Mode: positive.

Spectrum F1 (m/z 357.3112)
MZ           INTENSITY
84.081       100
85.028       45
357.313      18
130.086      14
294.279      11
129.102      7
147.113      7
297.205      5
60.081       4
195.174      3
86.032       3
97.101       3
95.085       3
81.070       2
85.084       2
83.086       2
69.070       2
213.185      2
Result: Ion C20H41N2O3+, likely [M+H]+ of C20H40N2O3; structure open. Class: Carboxylic acids and derivatives. (p = 0.73). Retention time: 348 s.
Ranked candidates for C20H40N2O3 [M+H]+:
- 21% N6-myristoyl lysine, CCCCCCCCCCCCCC(=O)NCCCCC(N)C(=O)O
- 5% Lys-C14:0, CCCCCCCCCCCCCC(=O)NC(CCCCN)C(=O)O
- 74% not listed

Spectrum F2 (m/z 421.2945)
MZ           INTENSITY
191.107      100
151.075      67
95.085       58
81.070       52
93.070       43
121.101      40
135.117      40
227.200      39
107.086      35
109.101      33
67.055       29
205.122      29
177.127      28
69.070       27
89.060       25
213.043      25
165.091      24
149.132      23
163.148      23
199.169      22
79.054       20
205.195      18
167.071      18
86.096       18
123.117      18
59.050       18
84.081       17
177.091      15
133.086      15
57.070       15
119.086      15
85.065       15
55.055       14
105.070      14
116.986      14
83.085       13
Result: Formula only (level 4): ion C25H41O5+; adduct uncertain. Retention time: 362 s.

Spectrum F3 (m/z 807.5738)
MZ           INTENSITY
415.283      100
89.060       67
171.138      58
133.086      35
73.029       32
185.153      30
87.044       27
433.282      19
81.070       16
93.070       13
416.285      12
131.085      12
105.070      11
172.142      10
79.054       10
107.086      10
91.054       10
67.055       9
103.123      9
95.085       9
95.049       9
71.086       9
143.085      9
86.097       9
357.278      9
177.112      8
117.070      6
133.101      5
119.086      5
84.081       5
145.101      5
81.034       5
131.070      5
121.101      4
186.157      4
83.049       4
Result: Composition C48H80NaO8+; not identified further. (p = 0.95). Retention time: 340 s.

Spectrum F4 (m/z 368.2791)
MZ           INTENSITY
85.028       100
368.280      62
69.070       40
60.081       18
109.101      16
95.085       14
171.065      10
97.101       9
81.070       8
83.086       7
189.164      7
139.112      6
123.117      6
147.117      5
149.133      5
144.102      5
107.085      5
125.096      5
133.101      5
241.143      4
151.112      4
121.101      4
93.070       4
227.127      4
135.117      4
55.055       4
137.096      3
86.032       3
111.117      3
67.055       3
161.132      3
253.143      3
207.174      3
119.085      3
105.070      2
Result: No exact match. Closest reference: CAR 18:2 ([M+H]+ 424.3421), shifted by -56.0626 (-C4H8). Formula C21H37NO4, [M+H]+. Suggests C4H8 fewer (shorter chain). The link is tentative. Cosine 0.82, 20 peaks. Retention time: 331 s.

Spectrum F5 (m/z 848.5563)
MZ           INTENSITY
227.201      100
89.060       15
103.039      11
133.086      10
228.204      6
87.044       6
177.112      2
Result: Ion C40H82NO17+, likely [M+NH4]+ of C40H78O17; structure open. Class: Carboxylic acids and derivatives. (p = 0.94). Retention time: 395 s.
Ranked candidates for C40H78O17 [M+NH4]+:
- 19% CCCCCCCCCCCC(=O)OCCOCCOCCOCCOCCOCCOCCOCCOCCOCCOCCOCCOCCOCC(=O)O (in silico)
- 81% not listed

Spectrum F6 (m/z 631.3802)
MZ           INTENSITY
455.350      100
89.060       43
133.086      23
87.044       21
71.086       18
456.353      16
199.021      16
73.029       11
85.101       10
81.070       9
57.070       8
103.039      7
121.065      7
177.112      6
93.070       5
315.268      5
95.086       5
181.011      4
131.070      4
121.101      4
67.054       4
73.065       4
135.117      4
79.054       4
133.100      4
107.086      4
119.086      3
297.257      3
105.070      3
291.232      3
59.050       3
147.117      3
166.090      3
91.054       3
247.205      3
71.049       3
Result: Ion C34H56NaO9+, likely [M+Na]+ of C34H56O9; structure open. (p = 0.96). Retention time: 412 s.

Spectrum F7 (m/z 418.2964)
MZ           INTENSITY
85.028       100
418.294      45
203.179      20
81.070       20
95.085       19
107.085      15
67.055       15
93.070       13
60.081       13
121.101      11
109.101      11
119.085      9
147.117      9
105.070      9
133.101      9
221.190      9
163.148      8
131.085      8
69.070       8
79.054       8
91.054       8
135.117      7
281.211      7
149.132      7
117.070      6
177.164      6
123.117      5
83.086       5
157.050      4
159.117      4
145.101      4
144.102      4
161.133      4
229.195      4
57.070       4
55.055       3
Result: Level 3: CAR 18:5 | C25H39NO4 | [M+H]+. Retention time: 360 s.

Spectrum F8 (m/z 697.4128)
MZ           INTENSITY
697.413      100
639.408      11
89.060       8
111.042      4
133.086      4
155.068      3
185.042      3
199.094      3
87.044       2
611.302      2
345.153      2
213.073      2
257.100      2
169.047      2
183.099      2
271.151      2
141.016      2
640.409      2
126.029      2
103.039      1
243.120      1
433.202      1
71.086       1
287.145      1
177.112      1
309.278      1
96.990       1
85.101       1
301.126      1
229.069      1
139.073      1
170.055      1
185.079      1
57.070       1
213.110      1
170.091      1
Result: Ion C35H62NaO12+, likely [M+Na]+ of C35H62O12; structure open. (p = 0.98). Retention time: 403 s.
Ranked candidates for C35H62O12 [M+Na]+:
- 12% CCCCCCCCCc1ccc(OCCOCCOCCOCCOCCOCCOCCOCCOCCOCC(=O)O)cc1
- 3% CC(C)(C)CC(C)(C)c1ccc(OCCOCCCOCCOCCOCCOCCOCCOCCOCCOCC(=O)O)cc1 (in silico)
- 85% not listed

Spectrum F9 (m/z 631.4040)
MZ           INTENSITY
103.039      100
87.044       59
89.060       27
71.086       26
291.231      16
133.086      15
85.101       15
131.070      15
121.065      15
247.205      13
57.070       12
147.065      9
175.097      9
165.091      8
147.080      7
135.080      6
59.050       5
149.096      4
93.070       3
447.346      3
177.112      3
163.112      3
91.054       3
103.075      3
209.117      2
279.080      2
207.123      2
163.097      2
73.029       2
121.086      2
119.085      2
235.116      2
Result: Ion C33H59O11+, likely [M+H]+ of C33H58O11; structure open. (p = 0.99). Retention time: 405 s.
Ranked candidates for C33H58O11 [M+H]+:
- 20% CCCCCCCCCc1ccc(OCCOCCOCCOCCOCCOCCOCCOCCOCC(=O)O)cc1 (in silico)
- 80% not listed

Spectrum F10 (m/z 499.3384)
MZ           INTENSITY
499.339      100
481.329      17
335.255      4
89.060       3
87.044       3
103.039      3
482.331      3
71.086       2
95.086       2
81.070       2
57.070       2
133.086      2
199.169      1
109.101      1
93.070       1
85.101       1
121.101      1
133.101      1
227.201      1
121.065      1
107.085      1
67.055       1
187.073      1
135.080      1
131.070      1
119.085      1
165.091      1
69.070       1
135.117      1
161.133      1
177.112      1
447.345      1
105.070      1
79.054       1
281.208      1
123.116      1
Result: Ion C29H48NaO5+, likely [M+Na]+ of C29H48O5; structure open. Class: Prenol lipids. (p = 0.91). Retention time: 410 s.
Ranked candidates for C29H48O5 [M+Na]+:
- 21% CC1=C(C)C(=O)C(CCC(C)(O)CCCC(C)CCCC(C)CCCC(C)C(=O)O)=C(C)C1=O
- 9% Cc1c(C)c2c(c(C)c1O)CCC(C)(CCCC(C)CCCC(C)(O)CCCC(C)C(=O)O)O2 (in silico)
- 70% not listed

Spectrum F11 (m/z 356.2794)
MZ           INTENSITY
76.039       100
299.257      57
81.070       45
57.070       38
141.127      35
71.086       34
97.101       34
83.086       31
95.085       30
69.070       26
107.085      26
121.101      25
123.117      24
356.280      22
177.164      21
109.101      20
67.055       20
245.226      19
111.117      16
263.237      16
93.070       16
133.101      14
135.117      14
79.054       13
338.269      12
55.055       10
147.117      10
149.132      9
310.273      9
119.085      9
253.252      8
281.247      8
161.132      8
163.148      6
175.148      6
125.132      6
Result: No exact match. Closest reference: FA 18:1 amide of glycine ([M+H]+ 340.2846), shifted by +15.9949 (+O). That gives C20H37NO4 ([M+H]+). The formula is firmer than the structure. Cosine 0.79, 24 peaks. Retention time: 378 s.

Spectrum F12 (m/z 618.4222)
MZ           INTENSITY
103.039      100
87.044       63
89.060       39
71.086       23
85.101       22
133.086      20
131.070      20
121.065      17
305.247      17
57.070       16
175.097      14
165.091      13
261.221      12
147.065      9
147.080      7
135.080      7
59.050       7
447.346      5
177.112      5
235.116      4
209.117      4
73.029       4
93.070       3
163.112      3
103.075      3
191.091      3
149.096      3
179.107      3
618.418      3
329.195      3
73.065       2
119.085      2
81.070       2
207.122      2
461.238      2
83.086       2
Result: Ion C32H60NO10+, likely [M+NH4]+ of C32H56O10; structure open. (p = 0.90). Retention time: 419 s.
Ranked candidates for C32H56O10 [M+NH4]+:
- 11% CCC(C)(C)c1ccc(OCCOCCOCCOCCOCCOCCOCCOCC(=O)O)c(C(C)(C)CC)c1 (in silico)
- 89% not listed

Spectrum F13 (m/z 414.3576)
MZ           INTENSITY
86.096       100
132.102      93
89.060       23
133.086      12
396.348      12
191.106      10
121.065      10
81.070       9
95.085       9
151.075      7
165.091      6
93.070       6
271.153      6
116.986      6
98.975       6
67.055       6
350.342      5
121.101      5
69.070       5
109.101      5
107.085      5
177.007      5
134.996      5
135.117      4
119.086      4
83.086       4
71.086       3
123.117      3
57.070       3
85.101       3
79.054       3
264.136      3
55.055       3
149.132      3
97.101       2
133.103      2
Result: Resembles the [M+H]+ spectrum of 3-hydroxyhexadecanoyl leucine (CCCCCCCCCCCCCC(O)CC(=O)NC(CC(C)C)C(=O)O, m/z 386.3265); the precursor differs by +C2H4. That gives C24H47NO4 ([M+H]+). The scaffold is a hypothesis. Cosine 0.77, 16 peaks. Retention time: 417 s.

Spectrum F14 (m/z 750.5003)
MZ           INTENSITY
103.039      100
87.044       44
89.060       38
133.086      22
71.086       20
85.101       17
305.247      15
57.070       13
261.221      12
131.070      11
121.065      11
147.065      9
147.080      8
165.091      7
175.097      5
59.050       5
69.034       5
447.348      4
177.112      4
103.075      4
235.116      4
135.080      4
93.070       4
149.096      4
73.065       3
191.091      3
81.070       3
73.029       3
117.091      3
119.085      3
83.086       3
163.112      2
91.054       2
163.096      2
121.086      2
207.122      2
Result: Ion C38H72NO13+, likely [M+NH4]+ of C38H68O13; structure open. Class: Benzene and substituted derivatives. (p = 0.94). Retention time: 416 s.
Ranked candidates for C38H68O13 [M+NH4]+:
- 15% CCC(C)(C)c1ccc(OCCOCCOCCOCCOCCOCCOCCOCCOCCOCCOCC(=O)O)c(C(C)(C)CC)c1 (in silico)
- 85% not listed

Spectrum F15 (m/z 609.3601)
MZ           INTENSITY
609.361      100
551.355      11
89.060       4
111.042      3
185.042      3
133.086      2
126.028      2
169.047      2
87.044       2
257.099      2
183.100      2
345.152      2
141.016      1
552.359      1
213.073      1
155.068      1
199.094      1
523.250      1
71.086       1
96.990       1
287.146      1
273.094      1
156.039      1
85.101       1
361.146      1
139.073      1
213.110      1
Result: Ion C31H54NaO10+, likely [M+Na]+ of C31H54O10; structure open. Class: Benzene and substituted derivatives. (p = 0.96). Retention time: 405 s.
Ranked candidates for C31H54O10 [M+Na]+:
- 26% CCCCCCCCCc1ccc(OCCOCCOCCOCCOCCOCCOCCOCC(=O)O)cc1
- 74% not listed

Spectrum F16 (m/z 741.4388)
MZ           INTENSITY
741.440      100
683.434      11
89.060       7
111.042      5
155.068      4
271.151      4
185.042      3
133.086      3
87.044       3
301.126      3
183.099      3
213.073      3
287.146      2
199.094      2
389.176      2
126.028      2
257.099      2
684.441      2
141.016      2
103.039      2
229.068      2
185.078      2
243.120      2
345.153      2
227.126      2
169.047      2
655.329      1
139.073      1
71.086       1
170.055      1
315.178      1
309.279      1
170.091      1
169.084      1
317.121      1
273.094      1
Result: Ion C37H66NaO13+, likely [M+Na]+ of C37H66O13; structure open. (p = 0.91). Retention time: 403 s.
Ranked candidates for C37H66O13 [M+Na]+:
- 44% CCCCCCCCCc1ccc(OCCOCCOCCOCCOCCOCCOCCOCCOCCOCCOCC(=O)O)cc1
- 5% CCC(C)CCC(CC)c1ccc(OCCOCCOCCOCCOCCOCCOCCOCCOCCOCCOCC(=O)O)cc1
- 51% not listed

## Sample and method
Species: Homo sapiens
Acquired on: Q Exactive
Study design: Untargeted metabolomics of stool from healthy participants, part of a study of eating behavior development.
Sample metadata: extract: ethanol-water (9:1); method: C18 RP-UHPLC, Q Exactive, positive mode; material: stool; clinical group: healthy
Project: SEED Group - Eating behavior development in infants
